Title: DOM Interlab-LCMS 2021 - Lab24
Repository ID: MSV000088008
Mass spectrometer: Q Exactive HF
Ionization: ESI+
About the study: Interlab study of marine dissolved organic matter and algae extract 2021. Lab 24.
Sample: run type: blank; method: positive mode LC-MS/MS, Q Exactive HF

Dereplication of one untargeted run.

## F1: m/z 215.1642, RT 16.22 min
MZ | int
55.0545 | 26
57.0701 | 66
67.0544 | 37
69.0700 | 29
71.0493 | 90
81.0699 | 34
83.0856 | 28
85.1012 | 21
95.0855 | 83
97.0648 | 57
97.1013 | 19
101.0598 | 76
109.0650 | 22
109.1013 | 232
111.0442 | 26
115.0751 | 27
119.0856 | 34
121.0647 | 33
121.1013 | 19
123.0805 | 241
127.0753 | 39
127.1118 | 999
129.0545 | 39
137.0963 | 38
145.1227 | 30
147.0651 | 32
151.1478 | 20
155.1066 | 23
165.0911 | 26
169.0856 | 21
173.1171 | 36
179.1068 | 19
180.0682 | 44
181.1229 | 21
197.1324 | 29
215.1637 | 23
C12H23O3+; most likely C12H22O3 as [M+H]+. No structure assigned.
Peak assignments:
57.0701 C4H9+ loss of C8H14O3
71.0493 C4H7O+ loss of C8H16O2
95.0855 C7H11+ loss of C5H12O3
97.0648 C6H9O+ loss of C6H14O2
101.0598 C5H9O2+ loss of C7H14O
109.1013 C8H13+ loss of C4H10O3
127.1118 C8H15O+ loss of C4H8O2
215.1637 C12H23O3+ (precursor)

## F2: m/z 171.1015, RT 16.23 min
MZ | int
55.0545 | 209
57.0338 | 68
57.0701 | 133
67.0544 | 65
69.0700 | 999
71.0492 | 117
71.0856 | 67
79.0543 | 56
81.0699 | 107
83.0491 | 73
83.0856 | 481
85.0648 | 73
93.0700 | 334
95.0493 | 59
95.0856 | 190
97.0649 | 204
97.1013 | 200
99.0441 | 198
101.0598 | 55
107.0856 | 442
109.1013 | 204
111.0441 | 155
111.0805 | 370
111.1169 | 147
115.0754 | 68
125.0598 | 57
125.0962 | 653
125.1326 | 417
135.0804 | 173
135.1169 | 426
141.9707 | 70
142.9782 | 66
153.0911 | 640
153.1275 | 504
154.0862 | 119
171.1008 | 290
C9H15O3+; most likely C9H14O3 as [M+H]+. No structure assigned.
Peak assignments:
55.0545 C4H7+ loss of C5H8O3
57.0338 C3H5O+ loss of C6H10O2
57.0701 C4H9+ loss of C5H6O3
67.0544 C5H7+ loss of C4H8O3
69.0700 C5H9+ loss of C4H6O3
71.0492 C4H7O+ loss of C5H8O2
71.0856 C5H11+ loss of C4H4O3
79.0543 C6H7+ loss of C3H8O3
81.0699 C6H9+ loss of C3H6O3
83.0491 C5H7O+ loss of C4H8O2
83.0856 C6H11+ loss of C3H4O3
85.0648 C5H9O+ loss of C4H6O2
93.0700 C7H9+ loss of C2H6O3
95.0493 C6H7O+ loss of C3H8O2
95.0856 C7H11+ loss of C2H4O3
97.0649 C6H9O+ loss of C3H6O2
97.1013 C7H13+ loss of C2H2O3
99.0441 C5H7O2+ loss of C4H8O
101.0598 C5H9O2+ loss of C4H6O
107.0856 C8H11+ loss of CH2O2 + H2O
109.1013 C8H13+ loss of CH2O3
111.0441 C6H7O2+ loss of C3H8O
111.0805 C7H11O+ loss of C2H4O2
115.0754 C6H11O2+ loss of C3H4O
125.0598 C7H9O2+ loss of C2H6O
125.0962 C8H13O+ loss of CH2O2
135.0804 C9H11O+ loss of 2 H2O
153.0911 C9H13O2+ loss of H2O
171.1008 C9H15O3+ (precursor)

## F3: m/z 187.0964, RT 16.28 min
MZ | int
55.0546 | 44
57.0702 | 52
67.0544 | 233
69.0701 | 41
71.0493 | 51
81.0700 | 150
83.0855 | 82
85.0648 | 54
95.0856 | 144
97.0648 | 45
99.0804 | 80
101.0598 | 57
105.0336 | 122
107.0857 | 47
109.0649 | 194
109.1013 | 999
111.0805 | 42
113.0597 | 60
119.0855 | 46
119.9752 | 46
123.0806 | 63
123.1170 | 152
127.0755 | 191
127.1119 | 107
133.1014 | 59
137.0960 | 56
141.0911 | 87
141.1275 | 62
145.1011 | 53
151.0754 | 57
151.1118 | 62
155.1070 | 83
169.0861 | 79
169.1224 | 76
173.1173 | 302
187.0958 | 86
C9H15O4+; most likely C9H14O4 as [M+H]+. No structure assigned.
Peak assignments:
55.0546 C4H7+ loss of C5H8O4
57.0702 C4H9+ loss of C5H6O4
67.0544 C5H7+ loss of C4H8O4
69.0701 C5H9+ loss of C4H6O4
71.0493 C4H7O+ loss of C5H8O3
81.0700 C6H9+ loss of C3H6O4
83.0855 C6H11+ loss of C3H4O4
85.0648 C5H9O+ loss of C4H6O3
95.0856 C7H11+ loss of C2H4O4
97.0648 C6H9O+ loss of C3H6O3
99.0804 C6H11O+ loss of C3H4O3
101.0598 C5H9O2+ loss of C4H6O2
105.0336 C7H5O+ loss of C2H10O3
107.0857 C8H11+ loss of CH4O4
109.0649 C7H9O+ loss of C2H6O3
109.1013 C8H13+ loss of CH2O4
111.0805 C7H11O+ loss of C2H4O3
113.0597 C6H9O2+ loss of C3H6O2
123.0806 C8H11O+ loss of CH2O2 + H2O
127.0755 C7H11O2+ loss of C2H4O2
141.0911 C8H13O2+ loss of CH2O2
151.0754 C9H11O2+ loss of 2 H2O
169.0861 C9H13O3+ loss of H2O
187.0958 C9H15O4+ (precursor)

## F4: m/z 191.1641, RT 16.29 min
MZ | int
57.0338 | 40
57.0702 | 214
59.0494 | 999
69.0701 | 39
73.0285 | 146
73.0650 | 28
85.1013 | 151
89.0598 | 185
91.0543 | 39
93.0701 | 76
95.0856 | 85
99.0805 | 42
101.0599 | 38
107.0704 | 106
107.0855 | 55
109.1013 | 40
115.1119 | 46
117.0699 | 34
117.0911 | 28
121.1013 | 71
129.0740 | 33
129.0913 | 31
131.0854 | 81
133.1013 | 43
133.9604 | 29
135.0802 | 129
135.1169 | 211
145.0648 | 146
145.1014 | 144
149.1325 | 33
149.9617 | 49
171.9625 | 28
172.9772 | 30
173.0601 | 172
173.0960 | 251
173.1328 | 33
C10H23O3+; most likely C10H22O3 as [M+H]+. No structure assigned. Likely class: Organooxygen compounds.
Peak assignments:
57.0702 C4H9+ loss of C6H14O3
59.0494 C3H7O+ loss of C7H16O2
73.0285 C3H5O2+ loss of C7H18O
85.1013 C6H13+ loss of C4H10O3
89.0598 C4H9O2+ loss of C6H14O
93.0701 C7H9+ loss of C3H14O3
95.0856 C7H11+ loss of C3H12O3
99.0805 C6H11O+ loss of C4H12O2
107.0704 C4H11O3+ loss of C6H12
107.0855 C8H11+ loss of C2H12O3
109.1013 C8H13+ loss of C2H10O3
115.1119 C7H15O+ loss of C3H8O2
121.1013 C9H13+ loss of CH10O3

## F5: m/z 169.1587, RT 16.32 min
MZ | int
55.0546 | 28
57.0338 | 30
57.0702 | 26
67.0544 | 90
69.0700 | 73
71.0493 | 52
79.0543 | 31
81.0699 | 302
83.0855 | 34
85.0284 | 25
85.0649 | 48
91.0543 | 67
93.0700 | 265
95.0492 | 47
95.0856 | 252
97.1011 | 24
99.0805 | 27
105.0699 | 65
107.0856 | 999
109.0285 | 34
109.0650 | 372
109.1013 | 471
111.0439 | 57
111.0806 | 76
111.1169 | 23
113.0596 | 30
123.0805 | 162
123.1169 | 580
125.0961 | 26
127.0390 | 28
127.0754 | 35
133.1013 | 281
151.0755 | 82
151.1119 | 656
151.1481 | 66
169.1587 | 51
C11H21O+; most likely C11H20O as [M+H]+. No structure assigned.
Peak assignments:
67.0544 C5H7+ loss of C6H14O
69.0700 C5H9+ loss of C6H12O
71.0493 C4H7O+ loss of C7H14
81.0699 C6H9+ loss of C5H12O
85.0649 C5H9O+ loss of C6H12
95.0856 C7H11+ loss of C4H10O
107.0856 C8H11+ loss of C3H10O
109.1013 C8H13+ loss of C3H8O
111.0806 C7H11O+ loss of C4H10
123.1169 C9H15+ loss of C2H6O
151.1481 C11H19+ loss of H2O
169.1587 C11H21O+ (precursor)

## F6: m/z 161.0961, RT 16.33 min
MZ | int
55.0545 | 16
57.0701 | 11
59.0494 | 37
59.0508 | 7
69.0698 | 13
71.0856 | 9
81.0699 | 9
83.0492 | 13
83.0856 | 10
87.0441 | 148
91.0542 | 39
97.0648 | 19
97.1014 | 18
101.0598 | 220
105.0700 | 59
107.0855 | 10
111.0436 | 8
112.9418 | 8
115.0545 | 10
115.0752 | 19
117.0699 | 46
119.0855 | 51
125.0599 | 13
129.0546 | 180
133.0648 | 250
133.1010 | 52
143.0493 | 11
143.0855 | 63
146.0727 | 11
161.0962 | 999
Ion formula C11H13O+; adduct and structure open.
Peak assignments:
55.0545 C4H7+ loss of C7H6O
57.0701 C4H9+ loss of C7H4O
59.0494 C3H7O+ loss of C8H6
69.0698 C5H9+ loss of C6H4O
83.0492 C5H7O+ loss of C6H6
91.0542 C7H7+ loss of C4H6O
97.0648 C6H9O+ loss of C5H4
105.0700 C8H9+ loss of C3H4O
115.0545 C9H7+ loss of C2H6O
117.0699 C9H9+ loss of C2H4O
119.0855 C9H11+ loss of C2H2O
133.0648 C9H9O+ loss of C2H4
133.1010 C10H13+ loss of CO
143.0855 C11H11+ loss of H2O
161.0962 C11H13O+ (precursor)

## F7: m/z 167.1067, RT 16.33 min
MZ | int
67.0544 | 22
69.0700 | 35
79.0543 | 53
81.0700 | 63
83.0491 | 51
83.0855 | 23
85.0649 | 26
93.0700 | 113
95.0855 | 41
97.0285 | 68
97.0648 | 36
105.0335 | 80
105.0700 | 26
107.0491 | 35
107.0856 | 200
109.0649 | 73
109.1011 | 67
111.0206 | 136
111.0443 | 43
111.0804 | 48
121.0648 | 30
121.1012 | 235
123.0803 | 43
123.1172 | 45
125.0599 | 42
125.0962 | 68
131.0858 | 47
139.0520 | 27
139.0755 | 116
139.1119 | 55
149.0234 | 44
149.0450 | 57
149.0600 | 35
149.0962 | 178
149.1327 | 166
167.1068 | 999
Ion formula C10H15O2+; adduct and structure open.
Peak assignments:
67.0544 C5H7+ loss of C5H8O2
69.0700 C5H9+ loss of C5H6O2
79.0543 C6H7+ loss of C4H8O2
81.0700 C6H9+ loss of C4H6O2
83.0491 C5H7O+ loss of C5H8O
83.0855 C6H11+ loss of C4H4O2
85.0649 C5H9O+ loss of C5H6O
93.0700 C7H9+ loss of C3H6O2
95.0855 C7H11+ loss of C3H4O2
97.0285 C5H5O2+ loss of C5H10
97.0648 C6H9O+ loss of C4H6O
105.0335 C7H5O+ loss of C3H10O
105.0700 C8H9+ loss of C2H6O2
107.0491 C7H7O+ loss of C3H8O
107.0856 C8H11+ loss of C2H4O2
109.0649 C7H9O+ loss of C3H6O
109.1011 C8H13+ loss of C2H2O2
111.0443 C6H7O2+ loss of C4H8
111.0804 C7H11O+ loss of C3H4O
121.0648 C8H9O+ loss of C2H6O
121.1012 C9H13+ loss of CH2O2
123.0803 C8H11O+ loss of C2H4O
123.1172 C9H15+ loss of CO2
125.0599 C7H9O2+ loss of C3H6
125.0962 C8H13O+ loss of C2H2O
131.0858 C10H11+ loss of 2 H2O
139.0755 C8H11O2+ loss of C2H4
139.1119 C9H15O+ loss of CO
149.0962 C10H13O+ loss of H2O
167.1068 C10H15O2+ (precursor)

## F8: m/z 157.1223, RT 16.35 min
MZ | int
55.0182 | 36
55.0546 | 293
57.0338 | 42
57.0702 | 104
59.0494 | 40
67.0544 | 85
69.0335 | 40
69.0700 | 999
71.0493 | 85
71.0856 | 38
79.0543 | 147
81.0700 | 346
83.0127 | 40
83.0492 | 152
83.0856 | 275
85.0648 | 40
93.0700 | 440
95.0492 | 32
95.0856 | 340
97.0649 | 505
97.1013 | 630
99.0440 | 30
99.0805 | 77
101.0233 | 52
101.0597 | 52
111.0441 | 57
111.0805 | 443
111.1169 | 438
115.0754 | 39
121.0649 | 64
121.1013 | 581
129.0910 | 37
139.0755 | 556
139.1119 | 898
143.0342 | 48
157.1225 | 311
C9H17O2+; most likely C9H16O2 as [M+H]+. No structure assigned. Likely class: Lactones.
Peak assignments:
55.0546 C4H7+ loss of C5H10O2
57.0338 C3H5O+ loss of C6H12O
57.0702 C4H9+ loss of C5H8O2
59.0494 C3H7O+ loss of C6H10O
67.0544 C5H7+ loss of C4H10O2
69.0335 C4H5O+ loss of C5H12O
69.0700 C5H9+ loss of C4H8O2
71.0493 C4H7O+ loss of C5H10O
79.0543 C6H7+ loss of C3H10O2
81.0700 C6H9+ loss of C3H8O2
83.0492 C5H7O+ loss of C4H10O
83.0856 C6H11+ loss of C3H6O2
93.0700 C7H9+ loss of C2H8O2
95.0856 C7H11+ loss of C2H6O2
97.0649 C6H9O+ loss of C3H8O
97.1013 C7H13+ loss of C2H4O2
99.0805 C6H11O+ loss of C3H6O
101.0597 C5H9O2+ loss of C4H8
111.0805 C7H11O+ loss of C2H6O
111.1169 C8H15+ loss of CH2O2
121.1013 C9H13+ loss of 2 H2O
139.1119 C9H15O+ loss of H2O
157.1225 C9H17O2+ (precursor)
Chance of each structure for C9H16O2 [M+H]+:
0.10 Delta-nonalactone, CCCCC1CCCC(=O)O1
0.08 Allyl hexanoate, C=CCOC(=O)CCCCC
0.06 Hept-trans-2-en-1-yl acetate, CCCCC=CCOC(C)=O
0.06 8-ethyloxocan-2-one, CCC1CCCCCC(=O)O1
0.05 -Nonanolactone, CCCCCC1CCC(=O)O1
0.65 none of these

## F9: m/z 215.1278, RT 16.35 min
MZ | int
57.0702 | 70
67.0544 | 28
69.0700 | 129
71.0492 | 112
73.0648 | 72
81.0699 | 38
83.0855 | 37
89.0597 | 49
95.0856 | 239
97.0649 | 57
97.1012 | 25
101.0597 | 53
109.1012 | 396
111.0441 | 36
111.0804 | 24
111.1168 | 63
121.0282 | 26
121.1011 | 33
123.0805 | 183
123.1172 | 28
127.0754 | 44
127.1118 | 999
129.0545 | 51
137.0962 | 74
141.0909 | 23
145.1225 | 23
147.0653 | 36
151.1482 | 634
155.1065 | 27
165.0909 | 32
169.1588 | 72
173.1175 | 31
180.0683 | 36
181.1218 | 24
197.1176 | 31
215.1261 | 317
Ion formula C11H19O4+; adduct and structure open.
Peak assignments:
57.0702 C4H9+ loss of C7H10O4
69.0700 C5H9+ loss of C6H10O4
71.0492 C4H7O+ loss of C7H12O3
73.0648 C4H9O+ loss of C7H10O3
89.0597 C4H9O2+ loss of C7H10O2
95.0856 C7H11+ loss of C4H8O4
97.0649 C6H9O+ loss of C5H10O3
101.0597 C5H9O2+ loss of C6H10O2
109.1012 C8H13+ loss of C3H6O4
111.1168 C8H15+ loss of C3H4O4
123.0805 C8H11O+ loss of C3H8O3
127.0754 C7H11O2+ loss of C4H8O2
127.1118 C8H15O+ loss of C3H4O3
129.0545 C6H9O3+ loss of C5H10O
137.0962 C9H13O+ loss of C2H6O3
215.1261 C11H19O4+ (precursor)

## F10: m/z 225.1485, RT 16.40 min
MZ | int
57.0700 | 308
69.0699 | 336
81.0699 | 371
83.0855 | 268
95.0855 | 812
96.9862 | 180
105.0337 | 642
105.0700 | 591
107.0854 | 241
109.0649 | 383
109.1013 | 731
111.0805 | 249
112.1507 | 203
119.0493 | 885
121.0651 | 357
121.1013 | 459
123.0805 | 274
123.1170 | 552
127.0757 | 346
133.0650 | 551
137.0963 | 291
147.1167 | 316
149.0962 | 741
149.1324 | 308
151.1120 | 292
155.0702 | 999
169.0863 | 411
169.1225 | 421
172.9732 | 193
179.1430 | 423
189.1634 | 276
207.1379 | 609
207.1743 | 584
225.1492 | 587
Ion formula C13H21O3+; adduct and structure open.
Peak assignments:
57.0700 C4H9+ loss of C9H12O3
69.0699 C5H9+ loss of C8H12O3
81.0699 C6H9+ loss of C7H12O3
83.0855 C6H11+ loss of C7H10O3
95.0855 C7H11+ loss of C6H10O3
105.0337 C7H5O+ loss of C6H16O2
105.0700 C8H9+ loss of C5H12O3
107.0854 C8H11+ loss of C5H10O3
109.0649 C7H9O+ loss of C6H12O2
109.1013 C8H13+ loss of C5H8O3
111.0805 C7H11O+ loss of C6H10O2
119.0493 C8H7O+ loss of C5H14O2
121.0651 C8H9O+ loss of C5H12O2
121.1013 C9H13+ loss of C4H8O3
123.0805 C8H11O+ loss of C5H10O2
123.1170 C9H15+ loss of C4H6O3
127.0757 C7H11O2+ loss of C6H10O
137.0963 C9H13O+ loss of C4H8O2
147.1167 C11H15+ loss of C2H6O3
149.0962 C10H13O+ loss of C3H8O2
149.1324 C11H17+ loss of C2H4O3
151.1120 C10H15O+ loss of C3H6O2
155.0702 C8H11O3+ loss of C5H10
169.0863 C9H13O3+ loss of C4H8
169.1225 C10H17O2+ loss of C3H4O
179.1430 C12H19O+ loss of CH2O2
207.1379 C13H19O2+ loss of H2O
225.1492 C13H21O3+ (precursor)

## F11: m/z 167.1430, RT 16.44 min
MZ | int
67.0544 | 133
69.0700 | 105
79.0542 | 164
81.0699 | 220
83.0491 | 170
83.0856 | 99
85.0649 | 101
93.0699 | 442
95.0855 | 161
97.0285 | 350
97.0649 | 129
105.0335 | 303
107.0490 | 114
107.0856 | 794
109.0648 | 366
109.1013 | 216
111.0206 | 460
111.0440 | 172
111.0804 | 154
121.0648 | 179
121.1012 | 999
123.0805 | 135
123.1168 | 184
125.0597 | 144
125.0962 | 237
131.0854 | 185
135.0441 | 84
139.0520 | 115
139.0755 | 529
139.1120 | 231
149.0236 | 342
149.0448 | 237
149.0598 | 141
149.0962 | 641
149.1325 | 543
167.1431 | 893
Ion formula C11H19O+; adduct and structure open.
Peak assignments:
67.0544 C5H7+ loss of C6H12O
69.0700 C5H9+ loss of C6H10O
79.0542 C6H7+ loss of C5H12O
81.0699 C6H9+ loss of C5H10O
83.0491 C5H7O+ loss of C6H12
83.0856 C6H11+ loss of C5H8O
85.0649 C5H9O+ loss of C6H10
93.0699 C7H9+ loss of C4H10O
95.0855 C7H11+ loss of C4H8O
97.0649 C6H9O+ loss of C5H10
107.0856 C8H11+ loss of C3H8O
109.0648 C7H9O+ loss of C4H10
109.1013 C8H13+ loss of C3H6O
111.0804 C7H11O+ loss of C4H8
121.1012 C9H13+ loss of C2H6O
123.0805 C8H11O+ loss of C3H8
123.1168 C9H15+ loss of C2H4O
125.0962 C8H13O+ loss of C3H6
139.1120 C9H15O+ loss of C2H4
149.1325 C11H17+ loss of H2O
167.1431 C11H19O+ (precursor)

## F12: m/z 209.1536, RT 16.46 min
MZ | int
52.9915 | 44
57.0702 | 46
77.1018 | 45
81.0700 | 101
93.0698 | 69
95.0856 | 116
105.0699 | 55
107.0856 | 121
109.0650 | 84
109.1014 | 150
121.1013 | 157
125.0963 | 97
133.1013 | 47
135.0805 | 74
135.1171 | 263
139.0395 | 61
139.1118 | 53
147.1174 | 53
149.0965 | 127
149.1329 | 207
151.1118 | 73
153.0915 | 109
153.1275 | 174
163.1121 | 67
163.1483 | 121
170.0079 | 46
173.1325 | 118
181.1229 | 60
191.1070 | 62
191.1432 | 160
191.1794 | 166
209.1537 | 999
Ion formula C13H21O2+; adduct and structure open.
Peak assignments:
57.0702 C4H9+ loss of C9H12O2
81.0700 C6H9+ loss of C7H12O2
93.0698 C7H9+ loss of C6H12O2
95.0856 C7H11+ loss of C6H10O2
105.0699 C8H9+ loss of C5H12O2
107.0856 C8H11+ loss of C5H10O2
109.0650 C7H9O+ loss of C6H12O
109.1014 C8H13+ loss of C5H8O2
121.1013 C9H13+ loss of C4H8O2
125.0963 C8H13O+ loss of C5H8O
133.1013 C10H13+ loss of C3H8O2
135.0805 C9H11O+ loss of C4H10O
135.1171 C10H15+ loss of C3H6O2
139.1118 C9H15O+ loss of C4H6O
147.1174 C11H15+ loss of C2H6O2
149.0965 C10H13O+ loss of C3H8O
149.1329 C11H17+ loss of C2H4O2
151.1118 C10H15O+ loss of C3H6O
153.0915 C9H13O2+ loss of C4H8
153.1275 C10H17O+ loss of C3H4O
163.1121 C11H15O+ loss of C2H6O
163.1483 C12H19+ loss of CH2O2
173.1325 C13H17+ loss of 2 H2O
181.1229 C11H17O2+ loss of C2H4
191.1432 C13H19O+ loss of H2O
209.1537 C13H21O2+ (precursor)

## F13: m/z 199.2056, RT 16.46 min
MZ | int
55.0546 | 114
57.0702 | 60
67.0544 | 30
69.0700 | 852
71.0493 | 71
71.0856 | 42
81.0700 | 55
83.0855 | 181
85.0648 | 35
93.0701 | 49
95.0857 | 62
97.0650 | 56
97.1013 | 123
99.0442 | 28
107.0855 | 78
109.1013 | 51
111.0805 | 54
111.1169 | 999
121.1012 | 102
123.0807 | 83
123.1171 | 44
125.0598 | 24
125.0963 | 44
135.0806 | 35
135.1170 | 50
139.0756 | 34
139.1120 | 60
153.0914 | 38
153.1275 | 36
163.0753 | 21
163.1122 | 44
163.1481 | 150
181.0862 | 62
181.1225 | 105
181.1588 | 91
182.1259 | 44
C13H27O+; most likely C13H26O as [M+H]+. No structure assigned.
Peak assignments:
55.0546 C4H7+ loss of C9H20O
57.0702 C4H9+ loss of C9H18O
69.0700 C5H9+ loss of C8H18O
71.0493 C4H7O+ loss of C9H20
71.0856 C5H11+ loss of C8H16O
81.0700 C6H9+ loss of C7H18O
83.0855 C6H11+ loss of C7H16O
95.0857 C7H11+ loss of C6H16O
97.1013 C7H13+ loss of C6H14O
109.1013 C8H13+ loss of C5H14O
111.1169 C8H15+ loss of C5H12O

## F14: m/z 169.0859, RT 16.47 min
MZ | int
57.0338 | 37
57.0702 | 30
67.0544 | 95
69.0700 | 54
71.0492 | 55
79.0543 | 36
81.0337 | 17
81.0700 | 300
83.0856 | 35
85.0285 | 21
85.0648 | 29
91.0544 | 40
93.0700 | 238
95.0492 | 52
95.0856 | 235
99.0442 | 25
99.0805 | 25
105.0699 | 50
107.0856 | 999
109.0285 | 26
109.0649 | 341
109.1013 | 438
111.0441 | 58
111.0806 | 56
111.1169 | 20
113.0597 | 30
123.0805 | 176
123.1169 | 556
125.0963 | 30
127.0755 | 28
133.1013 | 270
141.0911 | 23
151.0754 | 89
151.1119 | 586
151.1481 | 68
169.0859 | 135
C9H13O3+; most likely C9H12O3 as [M+H]+. No structure assigned.
Peak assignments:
67.0544 C5H7+ loss of C4H6O3
69.0700 C5H9+ loss of C4H4O3
71.0492 C4H7O+ loss of C5H6O2
81.0700 C6H9+ loss of C3H4O3
91.0544 C7H7+ loss of C2H6O3
93.0700 C7H9+ loss of C2H4O3
95.0492 C6H7O+ loss of C3H6O2
95.0856 C7H11+ loss of C2H2O3
105.0699 C8H9+ loss of CH2O2 + H2O
107.0856 C8H11+ loss of CH2O3
109.0649 C7H9O+ loss of C2H4O2
111.0441 C6H7O2+ loss of C3H6O
111.0806 C7H11O+ loss of C2H2O2
123.0805 C8H11O+ loss of CH2O2
151.0754 C9H11O2+ loss of H2O
169.0859 C9H13O3+ (precursor)

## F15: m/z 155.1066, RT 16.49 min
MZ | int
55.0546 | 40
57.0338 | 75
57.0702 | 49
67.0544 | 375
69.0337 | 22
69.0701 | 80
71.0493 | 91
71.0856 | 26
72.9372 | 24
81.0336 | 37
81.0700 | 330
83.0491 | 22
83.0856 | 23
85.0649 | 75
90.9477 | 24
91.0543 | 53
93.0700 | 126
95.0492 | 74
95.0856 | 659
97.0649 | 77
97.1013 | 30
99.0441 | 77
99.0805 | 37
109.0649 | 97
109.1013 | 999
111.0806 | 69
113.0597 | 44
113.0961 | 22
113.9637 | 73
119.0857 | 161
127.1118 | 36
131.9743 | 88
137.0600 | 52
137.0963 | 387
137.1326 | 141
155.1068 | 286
Ion formula C9H15O2+; adduct and structure open.
Peak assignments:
55.0546 C4H7+ loss of C5H8O2
57.0338 C3H5O+ loss of C6H10O
57.0702 C4H9+ loss of C5H6O2
67.0544 C5H7+ loss of C4H8O2
69.0701 C5H9+ loss of C4H6O2
71.0493 C4H7O+ loss of C5H8O
81.0700 C6H9+ loss of C3H6O2
85.0649 C5H9O+ loss of C4H6O
91.0543 C7H7+ loss of C2H8O2
93.0700 C7H9+ loss of C2H6O2
95.0492 C6H7O+ loss of C3H8O
95.0856 C7H11+ loss of C2H4O2
97.0649 C6H9O+ loss of C3H6O
99.0441 C5H7O2+ loss of C4H8
109.0649 C7H9O+ loss of C2H6O
109.1013 C8H13+ loss of CH2O2
111.0806 C7H11O+ loss of C2H4O
113.0597 C6H9O2+ loss of C3H6
119.0857 C9H11+ loss of 2 H2O
137.0963 C9H13O+ loss of H2O
155.1068 C9H15O2+ (precursor)

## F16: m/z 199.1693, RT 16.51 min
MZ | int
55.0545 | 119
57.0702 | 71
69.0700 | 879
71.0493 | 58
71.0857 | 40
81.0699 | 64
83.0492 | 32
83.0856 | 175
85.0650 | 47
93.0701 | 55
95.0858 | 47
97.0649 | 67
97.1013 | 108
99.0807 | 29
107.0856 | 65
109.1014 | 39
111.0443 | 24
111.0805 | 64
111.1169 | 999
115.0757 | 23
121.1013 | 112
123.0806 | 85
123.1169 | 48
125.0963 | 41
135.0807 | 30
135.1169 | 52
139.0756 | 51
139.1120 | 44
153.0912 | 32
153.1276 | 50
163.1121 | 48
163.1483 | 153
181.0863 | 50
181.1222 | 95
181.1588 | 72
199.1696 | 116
C12H23O2+; most likely C12H22O2 as [M+H]+. No structure assigned.
Peak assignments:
55.0545 C4H7+ loss of C8H16O2
57.0702 C4H9+ loss of C8H14O2
69.0700 C5H9+ loss of C7H14O2
71.0493 C4H7O+ loss of C8H16O
81.0699 C6H9+ loss of C6H14O2
83.0856 C6H11+ loss of C6H12O2
85.0650 C5H9O+ loss of C7H14O
93.0701 C7H9+ loss of C5H14O2
95.0858 C7H11+ loss of C5H12O2
97.0649 C6H9O+ loss of C6H14O
97.1013 C7H13+ loss of C5H10O2
107.0856 C8H11+ loss of C4H12O2
111.0805 C7H11O+ loss of C5H12O
111.1169 C8H15+ loss of C4H8O2
121.1013 C9H13+ loss of C3H10O2
123.1169 C9H15+ loss of C3H8O2
125.0963 C8H13O+ loss of C4H10O
135.1169 C10H15+ loss of C2H8O2
139.1120 C9H15O+ loss of C3H8O
153.1276 C10H17O+ loss of C2H6O
163.1483 C12H19+ loss of 2 H2O
181.1588 C12H21O+ loss of H2O
199.1696 C12H23O2+ (precursor)

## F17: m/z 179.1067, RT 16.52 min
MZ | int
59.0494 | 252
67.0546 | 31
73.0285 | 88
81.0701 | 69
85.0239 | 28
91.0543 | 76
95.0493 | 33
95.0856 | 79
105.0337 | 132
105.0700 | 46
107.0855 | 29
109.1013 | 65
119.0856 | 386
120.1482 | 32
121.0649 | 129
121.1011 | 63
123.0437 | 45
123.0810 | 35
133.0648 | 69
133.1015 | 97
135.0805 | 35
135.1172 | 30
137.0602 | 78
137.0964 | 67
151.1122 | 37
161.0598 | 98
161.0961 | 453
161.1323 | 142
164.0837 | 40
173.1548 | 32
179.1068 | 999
Ion formula C11H15O2+; adduct and structure open.
Peak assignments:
59.0494 C3H7O+ loss of C8H8O
67.0546 C5H7+ loss of C6H8O2
73.0285 C3H5O2+ loss of C8H10
81.0701 C6H9+ loss of C5H6O2
91.0543 C7H7+ loss of C4H8O2
95.0493 C6H7O+ loss of C5H8O
95.0856 C7H11+ loss of C4H4O2
105.0337 C7H5O+ loss of C4H10O
105.0700 C8H9+ loss of C3H6O2
107.0855 C8H11+ loss of C3H4O2
109.1013 C8H13+ loss of C3H2O2
119.0856 C9H11+ loss of C2H4O2
121.0649 C8H9O+ loss of C3H6O
121.1011 C9H13+ loss of C2H2O2
123.0437 C7H7O2+ loss of C4H8
123.0810 C8H11O+ loss of C3H4O
133.0648 C9H9O+ loss of C2H6O
133.1015 C10H13+ loss of CH2O2
135.0805 C9H11O+ loss of C2H4O
135.1172 C10H15+ loss of CO2
137.0602 C8H9O2+ loss of C3H6
137.0964 C9H13O+ loss of C2H2O
151.1122 C10H15O+ loss of CO
161.0961 C11H13O+ loss of H2O
179.1068 C11H15O2+ (precursor)

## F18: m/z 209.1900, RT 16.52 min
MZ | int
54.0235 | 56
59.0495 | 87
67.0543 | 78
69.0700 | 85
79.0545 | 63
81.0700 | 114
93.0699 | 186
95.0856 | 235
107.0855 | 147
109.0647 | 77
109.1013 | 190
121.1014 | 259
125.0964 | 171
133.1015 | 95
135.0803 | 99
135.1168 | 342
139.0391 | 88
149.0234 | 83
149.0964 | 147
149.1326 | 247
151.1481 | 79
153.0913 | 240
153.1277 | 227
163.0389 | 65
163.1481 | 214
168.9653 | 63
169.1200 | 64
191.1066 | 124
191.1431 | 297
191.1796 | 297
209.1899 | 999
Ion formula C14H25O+; adduct and structure open.
Peak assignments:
59.0495 C3H7O+ loss of C11H18
67.0543 C5H7+ loss of C9H18O
69.0700 C5H9+ loss of C9H16O
79.0545 C6H7+ loss of C8H18O
81.0700 C6H9+ loss of C8H16O
93.0699 C7H9+ loss of C7H16O
95.0856 C7H11+ loss of C7H14O
107.0855 C8H11+ loss of C6H14O
109.0647 C7H9O+ loss of C7H16
109.1013 C8H13+ loss of C6H12O
121.1014 C9H13+ loss of C5H12O
125.0964 C8H13O+ loss of C6H12
135.1168 C10H15+ loss of C4H10O
149.1326 C11H17+ loss of C3H8O
151.1481 C11H19+ loss of C3H6O
153.1277 C10H17O+ loss of C4H8
163.1481 C12H19+ loss of C2H6O
191.1796 C14H23+ loss of H2O
209.1899 C14H25O+ (precursor)
